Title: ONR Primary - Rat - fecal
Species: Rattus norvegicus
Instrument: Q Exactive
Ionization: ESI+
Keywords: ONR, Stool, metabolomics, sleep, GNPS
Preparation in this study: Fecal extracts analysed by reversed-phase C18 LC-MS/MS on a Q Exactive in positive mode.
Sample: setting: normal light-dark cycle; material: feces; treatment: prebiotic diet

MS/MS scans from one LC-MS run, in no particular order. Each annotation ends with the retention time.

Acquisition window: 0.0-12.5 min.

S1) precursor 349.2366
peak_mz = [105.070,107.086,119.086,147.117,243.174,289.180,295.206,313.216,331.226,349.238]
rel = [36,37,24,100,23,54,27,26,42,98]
label = ["C8H9+","C8H11+","C9H11+","C11H15+","C17H23O+ loss of C4H10O3","C18H25O3+ loss of C3H8O","C21H27O+ loss of 3 H2O","C21H29O2+ loss of 2 H2O","C21H31O3+ loss of H2O","C21H33O4+ precursor"]
Interpretation: The ion is C21H33O4+. (p = 1.00). tR 3.3 min.

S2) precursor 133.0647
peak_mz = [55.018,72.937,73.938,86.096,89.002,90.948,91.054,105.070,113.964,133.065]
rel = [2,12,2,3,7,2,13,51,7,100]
label = ["","","","","","","C7H7+ loss of C2H2O","C8H9+ loss of CO","","C9H9O+ precursor"]
Interpretation: The ion is C9H9O+. (p = 1.00). tR 3.3 min.
Candidates, with the chance of each: indan-2-one, O=C1Cc2ccccc2C1 as [M+H]+ (6%); Phenylacetylcarbinol, CC(=O)C(O)c1ccccc1 as [M+H-H2O]+ (5%); something else (89%)

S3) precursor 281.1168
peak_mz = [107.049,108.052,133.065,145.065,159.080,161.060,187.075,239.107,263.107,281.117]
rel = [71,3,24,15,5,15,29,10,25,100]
label = ["C7H7O+ loss of C11H10O2","","C9H9O+ loss of C9H8O2","C10H9O+ loss of C8H8O2","C11H11O+ loss of C7H6O2","C10H9O2+ loss of C8H8O","C12H11O2+ loss of C6H6O","C16H15O2+ loss of C2H2O","C18H15O2+ loss of H2O","C18H17O3+ precursor"]
Interpretation: The ion is C18H17O3+. (p = 1.00). tR 3.3 min.

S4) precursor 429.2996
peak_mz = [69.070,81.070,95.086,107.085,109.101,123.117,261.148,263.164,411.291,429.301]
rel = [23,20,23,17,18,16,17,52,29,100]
label = ["C5H9+","C6H9+","C7H11+","C8H11+","C8H13+","C9H15+","C16H21O3+ loss of C11H20O","C16H23O3+ loss of C11H18O","C27H39O3+ loss of H2O","C27H41O4+ precursor"]
Interpretation: The ion is C27H41O4+. (p = 0.99). tR 3.8 min.

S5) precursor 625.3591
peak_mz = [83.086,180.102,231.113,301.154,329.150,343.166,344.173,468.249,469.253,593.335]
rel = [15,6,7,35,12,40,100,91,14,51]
label = ["C6H11+","C10H14NO2+","C13H15N2O2+","C17H21N2O3+","C18H21N2O4+","C19H23N2O4+","C19H24N2O4+•","C26H34N3O5+ loss of C8H15NO2","","C33H45N4O6+ loss of CH4O"]
Interpretation: Ion C34H49N4O7+, likely [M+H]+ of C34H48N4O7; structure open. Class: Tetrapyrroles and derivatives. (p = 0.98). tR 3.8 min.

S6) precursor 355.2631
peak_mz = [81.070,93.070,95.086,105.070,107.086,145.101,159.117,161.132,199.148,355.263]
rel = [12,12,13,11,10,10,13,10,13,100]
label = ["C6H9+","C7H9+","C7H11+","C8H9+","C8H11+","C11H13+","C12H15+ loss of C12H20O2","C12H17+ loss of C12H18O2","C15H19+ loss of C9H16O2","C24H35O2+ precursor"]
Interpretation: The ion is C24H35O2+. Class: Steroids and steroid derivatives. (p = 1.00). tR 3.8 min.

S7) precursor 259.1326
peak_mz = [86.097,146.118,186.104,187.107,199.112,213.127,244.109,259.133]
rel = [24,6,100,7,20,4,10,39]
label = ["","","C13H14O+•","","C14H15O+ loss of C2H4O2","","C15H16O3+•","C16H19O3+ precursor"]
Interpretation: Precursor ion composition C16H19O3+; no structure assigned. tR 3.1 min.

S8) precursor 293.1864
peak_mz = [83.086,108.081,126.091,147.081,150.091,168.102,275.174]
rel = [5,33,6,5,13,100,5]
label = ["C6H11+","C7H10N+ loss of C9H15NO3","C7H12NO+ loss of C9H13NO2","C10H11O+ loss of C6H14N2O2","C9H12NO+ loss of C7H13NO2","C9H14NO2+ loss of C7H11NO",""]
Interpretation: The ion is C16H25N2O3+. (p = 0.98). tR 3.7 min.

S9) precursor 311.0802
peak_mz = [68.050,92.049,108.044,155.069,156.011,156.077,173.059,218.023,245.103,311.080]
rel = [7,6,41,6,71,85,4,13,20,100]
label = ["","C6H6N+","C6H6NO+","","C6H6NO2S+ loss of C6H9N3O2","C6H10N3O2+ loss of C6H5NO2S","","C6H8N3O4S+ loss of C6H7N","C12H13N4O2+ loss of H2O2S","C12H15N4O4S+ precursor"]
Interpretation: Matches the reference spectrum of Sulfadimethoxine. Formula C12H14N4O4S, ion [M+H]+, structure COc1cc(NS(=O)(=O)c2ccc(N)cc2)nc(OC)n1. Alternative with the same formula: Sulfadoxine (COc1ncnc(NS(=O)(=O)c2ccc(N)cc2)c1OC). (Benzenoids > Benzene and substituted derivatives). tR 3.6 min.

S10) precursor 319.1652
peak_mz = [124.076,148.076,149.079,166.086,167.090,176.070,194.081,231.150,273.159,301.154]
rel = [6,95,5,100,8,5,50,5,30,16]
label = ["C7H10NO+ loss of C10H13NO3","C9H10NO+ loss of C8H13NO3","","C9H12NO2+ loss of C8H11NO2","","C10H10NO2+ loss of C7H13NO2","C10H12NO3+ loss of C7H11NO","C14H19N2O+ loss of C3H4O3","C16H21N2O2+ loss of CH2O2",""]
Interpretation: Ion C17H23N2O4+, likely [M+H]+ of C17H22N2O4; structure open. (p = 0.95). tR 3.5 min.

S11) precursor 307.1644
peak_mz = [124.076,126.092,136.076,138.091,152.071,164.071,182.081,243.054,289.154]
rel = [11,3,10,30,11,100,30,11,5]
label = ["C7H10NO+ loss of C9H13NO3","","C8H10NO+ loss of C8H13NO3","C8H12NO+ loss of C8H11NO3","C8H10NO2+ loss of C8H13NO2","C9H10NO2+ loss of C7H13NO2","C9H12NO3+ loss of C7H11NO","","C16H21N2O3+ loss of H2O"]
Interpretation: The ion is C16H23N2O4+. (p = 0.99). tR 3.0 min.

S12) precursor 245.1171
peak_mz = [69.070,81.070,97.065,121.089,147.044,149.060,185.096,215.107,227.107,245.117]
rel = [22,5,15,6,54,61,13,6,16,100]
label = ["C5H9+ loss of C10H8O3","C6H9+ loss of C9H8O3","C6H9O+ loss of C9H8O2","","C9H7O2+ loss of C6H10O","C9H9O2+ loss of C6H8O","C13H13O+ loss of C2H4O2","C14H15O2+ loss of CH2O","C15H15O2+ loss of H2O","C15H17O3+ precursor"]
Interpretation: The ion is C15H17O3+. (p = 0.99). tR 3.4 min.

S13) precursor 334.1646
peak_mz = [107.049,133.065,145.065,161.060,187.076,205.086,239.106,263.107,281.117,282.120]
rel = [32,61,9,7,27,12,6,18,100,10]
label = ["C7H7O+","C9H9O+","C10H9O+ loss of C8H15NO4","C10H9O2+ loss of C8H15NO3","C12H11O2+ loss of C6H13NO3","C12H13O3+ loss of C6H11NO2","","C18H15O2+ loss of H9NO3","C18H17O3+ loss of 2 H2O + NH3",""]
Interpretation: The ion is C18H24NO5+. (p = 1.00). tR 3.3 min.

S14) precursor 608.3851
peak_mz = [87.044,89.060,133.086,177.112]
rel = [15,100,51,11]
label = ["C4H7O2+","C4H9O2+ (*CCOCCO)","C6H13O3+ (*CCOCCOCCO)","C8H17O4+ (*CCOCCOCCOCCO)"]
Interpretation: Best structure, with high confidence: HO-PEG13-OH, OCCOCCOCCOCCOCCOCCOCCOCCOCCOCCOCCOCCOCCO (C26H54O14, [M+NH4]+). Class: Organooxygen compounds. (p = 0.97). tR 3.0 min.
Candidates for C26H54O14 [M+NH4]+, with the chance of each: HO-PEG13-OH, OCCOCCOCCOCCOCCOCCOCCOCCOCCOCCOCCOCCOCCO (97%); something else (3%)

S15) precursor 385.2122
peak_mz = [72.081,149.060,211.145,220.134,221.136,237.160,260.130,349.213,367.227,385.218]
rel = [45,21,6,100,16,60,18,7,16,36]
label = ["C4H10N+","C9H9O2+","C11H19N2O2+ loss of C11H10O2","C13H18NO2+ loss of C9H11NO2","","C13H21N2O2+ loss of C9H8O2","","","",""]
Interpretation: The ion is C22H29N2O4+. (p = 1.00). tR 3.5 min.

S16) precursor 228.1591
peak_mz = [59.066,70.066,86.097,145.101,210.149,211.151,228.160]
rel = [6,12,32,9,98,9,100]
label = ["","C4H8N+ loss of C8H14O3","C5H12N+ loss of C7H10O3","C11H13+ loss of CH9NO3","C12H20NO2+ loss of H2O","","C12H22NO3+ precursor"]
Interpretation: The ion is C12H22NO3+. (p = 0.99). tR 3.1 min.

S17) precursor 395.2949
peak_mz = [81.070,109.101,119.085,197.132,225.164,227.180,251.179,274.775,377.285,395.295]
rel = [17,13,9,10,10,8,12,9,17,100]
label = ["C6H9+","C8H13+","C9H11+","C15H17+ loss of C12H22O2","C17H21+ loss of C10H18O2","C17H23+ loss of C10H16O2","C19H23+ loss of C8H16O2","","C27H37O+ loss of H2O","C27H39O2+ precursor"]
Interpretation: Ion formula probably C27H39O2+. (p = 0.85). tR 3.4 min.

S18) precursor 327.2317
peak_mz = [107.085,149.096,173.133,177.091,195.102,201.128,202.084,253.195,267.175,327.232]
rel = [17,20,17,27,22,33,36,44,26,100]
label = ["C8H11+","C10H13O+ loss of C12H18O","C13H17+ loss of C9H14O2","C11H13O2+ loss of C11H18","","C14H17O+ loss of C8H14O","","C19H25+ loss of C3H6O2","C19H23O+ loss of C3H8O","C22H31O2+ precursor"]
Interpretation: The ion is C22H31O2+. (p = 0.99). tR 3.8 min.

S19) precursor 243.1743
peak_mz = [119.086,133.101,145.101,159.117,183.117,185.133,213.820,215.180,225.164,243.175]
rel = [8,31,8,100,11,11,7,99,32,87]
label = ["C9H11+ loss of C8H12O","C10H13+ loss of C7H10O","C11H13+ loss of C6H10O","C12H15+ loss of C5H8O","C14H15+ loss of C3H8O","C14H17+ loss of C3H6O","","C16H23+ loss of CO","C17H21+ loss of H2O","C17H23O+ precursor"]
Interpretation: The ion is C17H23O+. (p = 1.00). tR 3.8 min.

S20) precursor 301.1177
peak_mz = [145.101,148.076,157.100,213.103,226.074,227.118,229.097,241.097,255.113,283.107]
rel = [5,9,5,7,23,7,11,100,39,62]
label = ["C11H13+ loss of C5H4N2O4","C9H10NO+ loss of C7H7NO3","","C13H13N2O+ loss of C3H4O3","C13H10N2O2+•","C14H15N2O+ loss of C2H2O3","C13H13N2O2+ loss of C3H4O2","C14H13N2O2+ loss of C2H4O2","C15H15N2O2+ loss of CH2O2","C16H15N2O3+ loss of H2O"]
Interpretation: Ion C16H17N2O4+, likely [M+H]+ of C16H16N2O4; structure open. (p = 0.91). tR 3.6 min.
Candidates for C16H16N2O4 [M+H]+, with the chance of each: C=CC1=C(C)C(=CC2=NC(=O)C(CCC(=O)O)=C2C)NC1=O (16%); something else (84%)

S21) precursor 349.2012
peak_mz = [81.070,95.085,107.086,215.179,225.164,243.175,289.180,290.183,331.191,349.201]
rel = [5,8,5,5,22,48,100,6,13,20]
label = ["C6H9+","C7H11+","C8H11+","C16H23+ loss of C4H6O5","C17H21+ loss of C3H8O5","C17H23O+ loss of C3H6O4","C18H25O3+ loss of C2H4O2","","C20H27O4+ loss of H2O","C20H29O5+ precursor"]
Interpretation: The ion is C20H29O5+. (p = 1.00). tR 3.2 min.

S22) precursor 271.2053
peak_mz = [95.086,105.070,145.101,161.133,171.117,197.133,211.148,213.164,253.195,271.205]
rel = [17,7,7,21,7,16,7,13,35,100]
label = ["C7H11+ loss of C12H16O","C8H9+ loss of C11H18O","C11H13+ loss of C8H14O","C12H17+ loss of C7H10O","C13H15+ loss of C6H12O","C15H17+ loss of C4H10O","C16H19+ loss of C3H8O","C16H21+ loss of C3H6O","C19H25+ loss of H2O","C19H27O+ precursor"]
Interpretation: The ion is C19H27O+. Class: Steroids and steroid derivatives. (p = 1.00). tR 3.5 min.

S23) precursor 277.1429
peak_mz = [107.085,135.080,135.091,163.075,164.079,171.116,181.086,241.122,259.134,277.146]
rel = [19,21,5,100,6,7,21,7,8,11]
label = ["C8H11+ loss of C8H10O4","C9H11O+ loss of C7H10O3","","C10H11O2+ loss of C6H10O2","","C13H15+ loss of C3H6O4","C10H13O3+ loss of C6H8O","C16H17O2+ loss of 2 H2O","C16H19O3+ loss of H2O","C16H21O4+ precursor"]
Interpretation: The ion is C16H21O4+. (p = 1.00). tR 3.1 min.

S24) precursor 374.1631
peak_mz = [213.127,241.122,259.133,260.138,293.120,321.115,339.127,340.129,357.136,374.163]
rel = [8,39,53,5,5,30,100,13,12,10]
label = ["C15H17O+ loss of C2H11NO5S","C16H17O2+ loss of CH11NO4S","C16H19O3+ loss of CH9NO3S","","C16H21O3S+ loss of CH7NO3","C17H21O4S+ loss of 2 H2O + NH3","C17H23O5S+ loss of H2O + NH3","","C17H25O6S+ loss of NH3","C17H28NO6S+ precursor"]
Interpretation: Ion C17H28NO6S+, likely [M+NH4]+ of C17H24O6S; structure open. (p = 0.98). tR 3.5 min.

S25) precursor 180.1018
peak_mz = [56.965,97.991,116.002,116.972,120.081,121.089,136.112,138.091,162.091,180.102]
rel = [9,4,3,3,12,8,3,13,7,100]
label = ["","","","","C8H10N+ loss of C2H4O2","C8H11N+•","C9H14N+ loss of CO2","C8H12NO+ loss of C2H2O","C10H12NO+ loss of H2O","C10H14NO2+ precursor"]
Interpretation: The ion is C10H14NO2+. (p = 0.99). tR 3.7 min.

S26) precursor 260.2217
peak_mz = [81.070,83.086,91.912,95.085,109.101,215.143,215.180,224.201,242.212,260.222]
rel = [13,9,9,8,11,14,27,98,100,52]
label = ["C6H9+ loss of C8H21NO3","C6H11+ loss of C8H19NO3","","C7H11+ loss of C7H19NO3","C8H13+ loss of C6H17NO3","","","C14H26NO+ loss of 2 H2O","C14H28NO2+ loss of H2O","C14H30NO3+ precursor"]
Interpretation: Ion C14H30NO3+, likely [M+H]+ of C14H29NO3; structure open. Class: Fatty Acyls. (p = 0.96). tR 3.5 min.

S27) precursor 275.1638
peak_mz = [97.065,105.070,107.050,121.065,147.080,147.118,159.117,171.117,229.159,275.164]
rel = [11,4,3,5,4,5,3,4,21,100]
label = ["C6H9O+ loss of C11H14O2","C8H9+ loss of C9H14O3","C7H7O+ loss of C10H16O2","C8H9O+ loss of C9H14O2","C10H11O+ loss of C7H12O2","C11H15+ loss of C6H8O3","C12H15+ loss of C5H8O3","C13H15+ loss of C4H8O3","C16H21O+ loss of CH2O2","C17H23O3+ precursor"]
Interpretation: Level 4: C17H23O3+. tR 3.3 min.

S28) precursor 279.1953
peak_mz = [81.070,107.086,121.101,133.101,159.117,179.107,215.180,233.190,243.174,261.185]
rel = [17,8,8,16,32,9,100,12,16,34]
label = ["C6H9+ loss of C11H18O3","C8H11+ loss of C9H16O3","C9H13+ loss of C8H14O3","C10H13+ loss of C7H14O3","C12H15+ loss of C5H12O3","C11H15O2+ loss of C6H12O","C16H23+ loss of CH2O2 + H2O","C16H25O+ loss of CH2O2","C17H23O+ loss of 2 H2O","C17H25O2+ loss of H2O"]
Interpretation: The ion is C17H27O3+. (p = 0.99). tR 3.8 min.

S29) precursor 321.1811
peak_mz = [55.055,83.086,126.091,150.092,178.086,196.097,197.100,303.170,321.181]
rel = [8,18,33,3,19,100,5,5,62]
label = ["C4H7+","C6H11+","C7H12NO+ loss of C10H13NO3","","C10H12NO2+ loss of C7H13NO2","C10H14NO3+ loss of C7H11NO","","C17H23N2O3+ loss of H2O","C17H25N2O4+ precursor"]
Interpretation: Ion formula probably C17H25N2O4+. (p = 0.81). tR 3.1 min.

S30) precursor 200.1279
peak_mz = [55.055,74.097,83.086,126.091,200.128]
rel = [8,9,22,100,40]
label = ["C4H7+ loss of C6H11NO3","C4H12N+ loss of C6H6O3","C6H11+ loss of C4H7NO3","C7H12NO+ loss of C3H6O2","C10H18NO3+ precursor"]
Interpretation: The ion is C10H18NO3+. (p = 1.00). tR 3.3 min.

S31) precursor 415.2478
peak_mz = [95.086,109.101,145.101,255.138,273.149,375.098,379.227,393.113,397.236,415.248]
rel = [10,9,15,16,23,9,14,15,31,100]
label = ["C7H11+","C8H13+","C11H13+","C17H19O2+ loss of C8H16O3","C17H21O3+ loss of C8H14O2","","C25H31O3+ loss of 2 H2O","","C25H33O4+ loss of H2O","C25H35O5+ precursor"]
Interpretation: The ion is C25H35O5+. (p = 0.98). tR 3.7 min.

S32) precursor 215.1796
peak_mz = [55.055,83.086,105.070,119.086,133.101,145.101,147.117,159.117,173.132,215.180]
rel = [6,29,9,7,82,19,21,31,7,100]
label = ["C4H7+ loss of C12H16","C6H11+ loss of C10H12","C8H9+ loss of C8H14","C9H11+ loss of C7H12","C10H13+ loss of C6H10","C11H13+ loss of C5H10","C11H15+ loss of C5H8","C12H15+ loss of C4H8","C13H17+ loss of C3H6","C16H23+ precursor"]
Interpretation: The ion is C16H23+. (p = 1.00). tR 3.6 min.
